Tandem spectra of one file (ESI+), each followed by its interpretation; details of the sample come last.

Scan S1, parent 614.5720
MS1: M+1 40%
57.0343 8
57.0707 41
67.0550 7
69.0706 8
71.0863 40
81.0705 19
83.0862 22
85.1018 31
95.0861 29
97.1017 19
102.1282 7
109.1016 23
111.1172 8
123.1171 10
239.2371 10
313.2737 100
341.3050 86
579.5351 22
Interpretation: Lipid: DG 16:0_18:0 (C37H72O5, [M+NH4]+). Observed at 1488 s. Collision energy 30.
Fragment ions: m/z 579.5351 C37H71O4+ (loss of H2O + NH3); m/z 341.3050 C21H41O3+; m/z 313.2737 C19H37O3+; m/z 239.2371 C16H31O+; m/z 123.1171 C9H15+; m/z 111.1172 C8H15+; m/z 109.1016 C8H13+; m/z 102.1282 C6H16N+; m/z 97.1017 C7H13+; m/z 95.0861 C7H11+; m/z 85.1018 C6H13+; m/z 83.0862 C6H11+; m/z 81.0705 C6H9+; m/z 71.0863 C5H11+; m/z 69.0706 C5H9+; m/z 67.0550 C5H7+; m/z 57.0707 C4H9+; m/z 57.0343 C3H5O+

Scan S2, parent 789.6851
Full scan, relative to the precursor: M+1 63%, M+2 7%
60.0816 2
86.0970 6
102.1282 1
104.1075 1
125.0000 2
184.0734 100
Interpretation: SM 40:0;O2, C45H93N2O6P, [M+H]+; sphingomyelin by its class-specific fragments. Observed at 1482 s. Collision energy 30.
Fragment ions: m/z 184.0734 C5H15NO4P+; m/z 86.0970 C5H12N+

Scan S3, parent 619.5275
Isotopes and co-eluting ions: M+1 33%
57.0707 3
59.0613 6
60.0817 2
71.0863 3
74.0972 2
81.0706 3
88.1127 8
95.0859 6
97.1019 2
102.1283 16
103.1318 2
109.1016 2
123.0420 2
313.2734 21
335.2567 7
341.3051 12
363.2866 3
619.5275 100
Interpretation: Likely formula C37H72O5 ([M+Na]+, ion C37H72NaO5+). Class: Glycerolipids. (p = 0.98). Observed at 1478 s. Collision energy 30.
Fragment ions: m/z 619.5275 C37H72NaO5+ precursor; m/z 363.2866 C21H40NaO3+; m/z 341.3051 C21H41O3+; m/z 335.2567 C19H36NaO3+; m/z 313.2734 C19H37O3+; m/z 123.0420 C5H8NaO2+; m/z 109.1016 C8H13+; m/z 97.1019 C7H13+; m/z 95.0859 C7H11+; m/z 81.0706 C6H9+; m/z 71.0863 C5H11+; m/z 57.0707 C4H9+

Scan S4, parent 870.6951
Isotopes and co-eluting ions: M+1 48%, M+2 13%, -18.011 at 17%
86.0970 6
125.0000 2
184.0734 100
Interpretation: Likely formula C50H96NO8P ([M+H]+, ion C50H97NO8P+). Class: Glycerophospholipids. (p = 0.98). Observed at 1485 s. Collision energy 30.
Fragment ions: m/z 184.0734 C5H15NO4P+; m/z 86.0970 C5H12N+

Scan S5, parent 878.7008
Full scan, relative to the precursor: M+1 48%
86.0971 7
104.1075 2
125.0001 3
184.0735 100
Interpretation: Lipid PC O-44:5 (C52H96NO7P, [M+H]+); chains and positions are not fixed. (p = 0.98). Observed at 1470 s. Collision energy 30.
Fragment ions: m/z 184.0735 C5H15NO4P+; m/z 86.0971 C5H12N+

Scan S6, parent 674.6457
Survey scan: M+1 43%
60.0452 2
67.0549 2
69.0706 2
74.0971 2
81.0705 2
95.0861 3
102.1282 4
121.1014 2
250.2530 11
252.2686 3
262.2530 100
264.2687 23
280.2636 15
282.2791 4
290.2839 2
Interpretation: Composition C44H84NO3+; not identified further. (p = 1.00). Observed at 1498 s. Collision energy 30.
Fragment ions: m/z 280.2636 C18H34NO+; m/z 264.2687 C18H34N+; m/z 262.2530 C18H32N+; m/z 250.2530 C17H32N+; m/z 102.1282 C6H16N+

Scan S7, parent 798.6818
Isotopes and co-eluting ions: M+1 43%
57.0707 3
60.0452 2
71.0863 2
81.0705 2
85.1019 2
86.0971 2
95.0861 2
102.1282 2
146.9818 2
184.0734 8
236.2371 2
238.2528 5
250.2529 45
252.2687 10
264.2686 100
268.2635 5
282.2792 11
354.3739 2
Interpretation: hexosylceramide; HexCer 41:1;O2; C47H91NO8; [M+H]+. Only the total of carbons and double bonds is known. Observed at 1504 s. Collision energy 30.
Fragment ions: m/z 282.2792 C18H36NO+; m/z 268.2635 C17H34NO+; m/z 264.2686 C18H34N+; m/z 252.2687 C17H34N+; m/z 250.2529 C17H32N+; m/z 238.2528 C16H32N+

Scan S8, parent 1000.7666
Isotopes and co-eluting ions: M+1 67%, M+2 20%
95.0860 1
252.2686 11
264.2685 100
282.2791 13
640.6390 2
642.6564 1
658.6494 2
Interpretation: Likely formula C56H105NO13 ([M+H]+, ion C56H106NO13+). Class: Sphingolipids. (p = 1.00). Observed at 1504 s. Collision energy 30.
Fragment ions: m/z 282.2791 C18H36NO+; m/z 264.2685 C18H34N+; m/z 252.2686 C17H34N+

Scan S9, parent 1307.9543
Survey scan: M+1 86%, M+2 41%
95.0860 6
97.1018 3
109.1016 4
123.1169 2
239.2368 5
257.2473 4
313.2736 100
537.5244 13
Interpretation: Not annotated. Observed at 1466 s. Collision energy 30.

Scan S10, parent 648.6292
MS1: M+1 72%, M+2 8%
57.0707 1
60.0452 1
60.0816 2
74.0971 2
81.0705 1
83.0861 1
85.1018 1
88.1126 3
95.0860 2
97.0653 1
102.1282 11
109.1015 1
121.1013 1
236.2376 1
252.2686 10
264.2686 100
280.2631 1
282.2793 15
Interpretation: Lipid: Cer 18:1;O2/24:1 (C42H81NO3, [M+H]+). Observed at 1489 s. Collision energy 30.
Fragment ions: m/z 282.2793 C18H36NO+; m/z 264.2686 C18H34N+; m/z 252.2686 C17H34N+; m/z 102.1282 C6H16N+

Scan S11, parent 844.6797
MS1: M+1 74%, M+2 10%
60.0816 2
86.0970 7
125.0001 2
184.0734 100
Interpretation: Likely formula C48H94NO8P ([M+H]+, ion C48H95NO8P+). Class: Glycerophospholipids. (p = 1.00). Observed at 1492 s. Collision energy 30.
Fragment ions: m/z 184.0734 C5H15NO4P+; m/z 86.0970 C5H12N+

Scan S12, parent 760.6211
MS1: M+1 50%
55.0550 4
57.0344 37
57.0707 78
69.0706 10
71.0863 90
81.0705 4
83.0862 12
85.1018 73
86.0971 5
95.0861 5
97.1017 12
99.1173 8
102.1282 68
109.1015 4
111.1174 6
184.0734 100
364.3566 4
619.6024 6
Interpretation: Composition C43H87NO7P+; not identified further. Class: Glycerophospholipids. (p = 0.98). Observed at 1496 s. Collision energy 30.
Fragment ions: m/z 619.6024 C41H79O3+ (loss of C2H8NO4P); m/z 364.3566 C24H46NO+; m/z 184.0734 C5H15NO4P+; m/z 111.1174 C8H15+; m/z 102.1282 C6H16N+; m/z 99.1173 C7H15+; m/z 97.1017 C7H13+; m/z 95.0861 C7H11+; m/z 86.0971 C5H12N+; m/z 85.1018 C6H13+; m/z 83.0862 C6H11+; m/z 81.0705 C6H9+; m/z 71.0863 C5H11+; m/z 69.0706 C5H9+; m/z 57.0707 C4H9+; m/z 57.0344 C3H5O+

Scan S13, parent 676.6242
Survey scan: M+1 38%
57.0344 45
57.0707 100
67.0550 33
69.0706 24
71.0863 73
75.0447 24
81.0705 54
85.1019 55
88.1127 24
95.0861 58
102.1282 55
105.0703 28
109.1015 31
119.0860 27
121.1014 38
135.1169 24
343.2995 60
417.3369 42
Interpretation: Composition C43H82NO4+; not identified further. Class: Glycerolipids. (p = 0.96). Observed at 1492 s. Collision energy 30.
Fragment ions: m/z 343.2995 C24H39O+; m/z 135.1169 C10H15+; m/z 121.1014 C9H13+; m/z 119.0860 C9H11+; m/z 109.1015 C8H13+; m/z 105.0703 C8H9+; m/z 95.0861 C7H11+; m/z 85.1019 C6H13+; m/z 81.0705 C6H9+; m/z 75.0447 C3H7O2+; m/z 71.0863 C5H11+; m/z 69.0706 C5H9+; m/z 67.0550 C5H7+; m/z 57.0707 C4H9+; m/z 57.0344 C3H5O+

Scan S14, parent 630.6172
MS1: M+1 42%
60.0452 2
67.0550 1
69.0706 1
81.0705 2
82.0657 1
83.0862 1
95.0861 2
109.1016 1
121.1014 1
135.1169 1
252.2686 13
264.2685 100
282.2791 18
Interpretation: Level 3: Cer 18:1;O2/24:1 | C42H81NO3 | [M+H-H2O]+. Observed at 1495 s. Collision energy 30.
Fragment ions: m/z 282.2791 C18H36NO+; m/z 264.2685 C18H34N+; m/z 252.2686 C17H34N+

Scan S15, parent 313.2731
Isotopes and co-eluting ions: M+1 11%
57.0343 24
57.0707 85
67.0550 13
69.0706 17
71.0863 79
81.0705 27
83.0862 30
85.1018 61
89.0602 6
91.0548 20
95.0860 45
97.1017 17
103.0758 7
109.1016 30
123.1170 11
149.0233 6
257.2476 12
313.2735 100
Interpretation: Lipid MG 16:0 (C19H38O4, [M+H-H2O]+); chains and positions are not fixed. (p = 0.91). Observed at 1467 s. Collision energy 30.
Fragment ions: m/z 313.2735 C19H37O3+ precursor; m/z 257.2476 C16H33O2+ (loss of C3H4O); m/z 123.1170 C9H15+ (loss of C10H22O3); m/z 109.1016 C8H13+; m/z 103.0758 C5H11O2+; m/z 97.1017 C7H13+; m/z 95.0860 C7H11+; m/z 91.0548 C7H7+; m/z 85.1018 C6H13+; m/z 83.0862 C6H11+; m/z 81.0705 C6H9+; m/z 71.0863 C5H11+; m/z 69.0706 C5H9+; m/z 67.0550 C5H7+; m/z 57.0707 C4H9+; m/z 57.0343 C3H5O+

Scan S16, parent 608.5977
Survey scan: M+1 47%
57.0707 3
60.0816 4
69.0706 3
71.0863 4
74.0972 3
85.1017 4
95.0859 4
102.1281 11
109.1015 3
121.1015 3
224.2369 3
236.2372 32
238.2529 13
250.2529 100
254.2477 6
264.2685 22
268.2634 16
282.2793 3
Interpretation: Likely formula C39H77NO3 ([M+H]+, ion C39H78NO3+). Class: Sphingolipids. (p = 0.95). Observed at 1467 s. Collision energy 30.
Fragment ions: m/z 268.2634 C17H34NO+; m/z 264.2685 C18H34N+; m/z 254.2477 C16H32NO+; m/z 250.2529 C17H32N+; m/z 238.2529 C16H32N+; m/z 236.2372 C16H30N+; m/z 102.1281 C6H16N+; m/z 95.0859 C7H11+; m/z 85.1017 C6H13+

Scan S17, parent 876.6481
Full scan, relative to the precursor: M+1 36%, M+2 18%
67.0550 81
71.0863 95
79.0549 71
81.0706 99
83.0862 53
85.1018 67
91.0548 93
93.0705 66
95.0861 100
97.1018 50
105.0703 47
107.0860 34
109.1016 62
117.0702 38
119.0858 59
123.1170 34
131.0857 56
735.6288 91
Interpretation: Composition C51H91NO8P+; not identified further. Class: Glycerophospholipids. (p = 0.99). Observed at 1495 s. Collision energy 30.
Fragment ions: m/z 735.6288 C49H83O4+ (loss of C2H8NO4P); m/z 131.0857 C10H11+; m/z 123.1170 C9H15+; m/z 119.0858 C9H11+; m/z 117.0702 C9H9+; m/z 109.1016 C8H13+; m/z 107.0860 C8H11+; m/z 105.0703 C8H9+; m/z 97.1018 C7H13+; m/z 95.0861 C7H11+; m/z 93.0705 C7H9+; m/z 91.0548 C7H7+; m/z 85.1018 C6H13+; m/z 83.0862 C6H11+; m/z 81.0706 C6H9+; m/z 79.0549 C6H7+; m/z 71.0863 C5H11+; m/z 67.0550 C5H7+

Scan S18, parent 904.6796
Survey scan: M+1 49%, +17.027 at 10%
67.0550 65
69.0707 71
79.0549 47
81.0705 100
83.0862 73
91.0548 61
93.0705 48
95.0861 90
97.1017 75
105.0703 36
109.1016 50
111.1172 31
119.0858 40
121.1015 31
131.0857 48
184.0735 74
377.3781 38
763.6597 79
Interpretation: Precursor ion composition C53H95NO8P+; no structure assigned. Observed at 1504 s. Collision energy 30.
Fragment ions: m/z 763.6597 C51H87O4+ (loss of C2H8NO4P); m/z 377.3781 C26H49O+; m/z 184.0735 C5H15NO4P+; m/z 131.0857 C10H11+; m/z 121.1015 C9H13+; m/z 119.0858 C9H11+; m/z 111.1172 C8H15+; m/z 109.1016 C8H13+; m/z 105.0703 C8H9+; m/z 97.1017 C7H13+; m/z 95.0861 C7H11+; m/z 93.0705 C7H9+; m/z 91.0548 C7H7+; m/z 83.0862 C6H11+; m/z 81.0705 C6H9+; m/z 79.0549 C6H7+; m/z 69.0707 C5H9+; m/z 67.0550 C5H7+

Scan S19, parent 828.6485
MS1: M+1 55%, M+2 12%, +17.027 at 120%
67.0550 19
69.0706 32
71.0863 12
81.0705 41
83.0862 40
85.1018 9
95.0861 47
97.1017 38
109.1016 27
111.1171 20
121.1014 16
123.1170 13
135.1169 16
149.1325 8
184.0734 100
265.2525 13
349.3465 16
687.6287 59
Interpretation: Composition C47H91NO8P+; not identified further. Class: Glycerophospholipids. (p = 0.99). Observed at 1509 s. Collision energy 30.
Fragment ions: m/z 687.6287 C45H83O4+ (loss of C2H8NO4P); m/z 349.3465 C24H45O+; m/z 265.2525 C18H33O+; m/z 184.0734 C5H15NO4P+; m/z 149.1325 C11H17+; m/z 135.1169 C10H15+; m/z 123.1170 C9H15+; m/z 121.1014 C9H13+; m/z 111.1171 C8H15+; m/z 109.1016 C8H13+; m/z 97.1017 C7H13+; m/z 95.0861 C7H11+; m/z 85.1018 C6H13+; m/z 83.0862 C6H11+; m/z 81.0705 C6H9+; m/z 71.0863 C5H11+; m/z 69.0706 C5H9+; m/z 67.0550 C5H7+

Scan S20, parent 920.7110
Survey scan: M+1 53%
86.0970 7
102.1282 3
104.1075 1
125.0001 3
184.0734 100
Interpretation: phosphatidylcholine; PC 46:5; C54H98NO8P; [M+H]+. Observed at 1479 s. Collision energy 30.
Fragment ions: m/z 184.0734 C5H15NO4P+; m/z 86.0970 C5H12N+

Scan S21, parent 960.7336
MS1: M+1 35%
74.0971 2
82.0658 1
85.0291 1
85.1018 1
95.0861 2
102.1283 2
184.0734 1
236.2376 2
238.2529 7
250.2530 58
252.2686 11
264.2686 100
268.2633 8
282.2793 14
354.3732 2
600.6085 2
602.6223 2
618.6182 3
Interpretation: Likely formula C53H101NO13 ([M+H]+, ion C53H102NO13+). Class: Sphingolipids. (p = 0.96). Observed at 1479 s. Collision energy 30.
Fragment ions: m/z 282.2793 C18H36NO+; m/z 268.2633 C17H34NO+; m/z 264.2686 C18H34N+; m/z 252.2686 C17H34N+; m/z 250.2530 C17H32N+; m/z 238.2529 C16H32N+

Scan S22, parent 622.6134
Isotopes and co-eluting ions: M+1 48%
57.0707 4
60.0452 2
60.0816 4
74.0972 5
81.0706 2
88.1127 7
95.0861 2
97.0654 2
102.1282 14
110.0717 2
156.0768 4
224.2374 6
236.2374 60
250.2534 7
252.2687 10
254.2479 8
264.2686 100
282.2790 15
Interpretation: Cer 40:1;O2, C40H79NO3, [M+H]+; ceramide by its class-specific fragments. Observed at 1513 s. Collision energy 30.
Fragment ions: m/z 282.2790 C18H36NO+; m/z 264.2686 C18H34N+; m/z 254.2479 C16H32NO+; m/z 252.2687 C17H34N+; m/z 250.2534 C17H32N+; m/z 236.2374 C16H30N+; m/z 224.2374 C15H30N+; m/z 102.1282 C6H16N+; m/z 88.1127 C5H14N+; m/z 74.0972 C4H12N+; m/z 57.0707 C4H9+

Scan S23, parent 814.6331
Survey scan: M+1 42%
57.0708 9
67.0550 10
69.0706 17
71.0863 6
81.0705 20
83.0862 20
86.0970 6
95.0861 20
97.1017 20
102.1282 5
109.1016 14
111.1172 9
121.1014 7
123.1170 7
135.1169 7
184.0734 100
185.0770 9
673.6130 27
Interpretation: Composition C46H89NO8P+; not identified further. Class: Glycerophospholipids. (p = 0.99). Observed at 1470 s. Collision energy 30.
Fragment ions: m/z 673.6130 C44H81O4+ (loss of C2H8NO4P); m/z 184.0734 C5H15NO4P+; m/z 135.1169 C10H15+; m/z 123.1170 C9H15+; m/z 121.1014 C9H13+; m/z 111.1172 C8H15+; m/z 109.1016 C8H13+; m/z 102.1282 C6H16N+; m/z 97.1017 C7H13+; m/z 95.0861 C7H11+; m/z 86.0970 C5H12N+; m/z 83.0862 C6H11+; m/z 81.0705 C6H9+; m/z 71.0863 C5H11+; m/z 69.0706 C5H9+; m/z 67.0550 C5H7+; m/z 57.0708 C4H9+

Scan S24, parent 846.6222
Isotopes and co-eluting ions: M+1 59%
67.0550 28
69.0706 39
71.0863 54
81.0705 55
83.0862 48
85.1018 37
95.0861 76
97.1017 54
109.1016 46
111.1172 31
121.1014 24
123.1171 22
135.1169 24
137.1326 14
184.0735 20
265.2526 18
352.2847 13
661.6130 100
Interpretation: PS 40:1, C46H88NO10P, [M+H]+; phosphatidylserine by its class-specific fragments. Observed at 1463 s. Collision energy 30.
Fragment ions: m/z 661.6130 C43H81O4+ (loss of C3H8NO6P); m/z 352.2847 C21H38NO3+; m/z 265.2526 C18H33O+; m/z 137.1326 C10H17+; m/z 135.1169 C10H15+; m/z 123.1171 C9H15+; m/z 121.1014 C9H13+; m/z 111.1172 C8H15+; m/z 109.1016 C8H13+; m/z 97.1017 C7H13+; m/z 95.0861 C7H11+; m/z 85.1018 C6H13+; m/z 83.0862 C6H11+; m/z 81.0705 C6H9+; m/z 71.0863 C5H11+; m/z 69.0706 C5H9+; m/z 67.0550 C5H7+

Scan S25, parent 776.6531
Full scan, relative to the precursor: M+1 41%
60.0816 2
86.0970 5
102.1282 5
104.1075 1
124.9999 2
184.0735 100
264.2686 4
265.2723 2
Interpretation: ether phosphatidylcholine; PC O-36:0; C44H90NO7P; [M+H]+. Observed at 1509 s. Collision energy 30.
Fragment ions: m/z 264.2686 C18H34N+; m/z 184.0735 C5H15NO4P+; m/z 102.1282 C6H16N+; m/z 86.0970 C5H12N+

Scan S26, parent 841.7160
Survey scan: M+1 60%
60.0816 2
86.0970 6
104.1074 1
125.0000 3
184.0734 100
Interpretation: [M+H]+ of SM 44:2;O2, C49H97N2O6P (rule-based lipid annotation). Observed at 1513 s. Collision energy 30.
Fragment ions: m/z 184.0734 C5H15NO4P+; m/z 86.0970 C5H12N+

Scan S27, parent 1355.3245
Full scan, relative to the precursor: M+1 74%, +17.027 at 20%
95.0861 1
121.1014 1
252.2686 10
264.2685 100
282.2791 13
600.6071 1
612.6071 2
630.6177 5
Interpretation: Unassigned. Observed at 1499 s. Collision energy 30.

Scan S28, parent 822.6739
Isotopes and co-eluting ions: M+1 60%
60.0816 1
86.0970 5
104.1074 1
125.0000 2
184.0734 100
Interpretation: No confident match or formula. Observed at 1478 s. Collision energy 30.

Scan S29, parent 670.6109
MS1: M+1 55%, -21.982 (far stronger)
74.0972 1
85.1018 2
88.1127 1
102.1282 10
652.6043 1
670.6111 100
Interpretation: Lipid Cer 42:2;O2 (C42H81NO3, [M+Na]+); chains and positions are not fixed. Another ion of the same compound would help confirm this. (p = 0.91). Observed at 1496 s. Collision energy 30.
Fragment ions: m/z 670.6111 C42H81NNaO3+ precursor; m/z 102.1282 C6H16N+; m/z 88.1127 C5H14N+; m/z 85.1018 C6H13+; m/z 74.0972 C4H12N+

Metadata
Organism: Homo sapiens
Mass spectrometer: Thermo Q Exactive Orbitrap
Study design: Untargeted lipidomics of MiaPaCa-2 pancreatic cancer cells compared between control and cystine limitation stress adapted (CLSA) cells. The study asks how chronic cystine limitation reprograms lipid metabolism.
Preparation in this study: Cells scraped, lipids extracted with methanol/MTBE/water, upper phase dried; reversed-phase C18 LC on Thermo Q Exactive Orbitrap with positive/negative polarity switching.
Extract: methanol/MTBE/water lipid extraction (upper MTBE phase)
Strain: MiaPaCa-2
Material: pancreatic cancer cells
This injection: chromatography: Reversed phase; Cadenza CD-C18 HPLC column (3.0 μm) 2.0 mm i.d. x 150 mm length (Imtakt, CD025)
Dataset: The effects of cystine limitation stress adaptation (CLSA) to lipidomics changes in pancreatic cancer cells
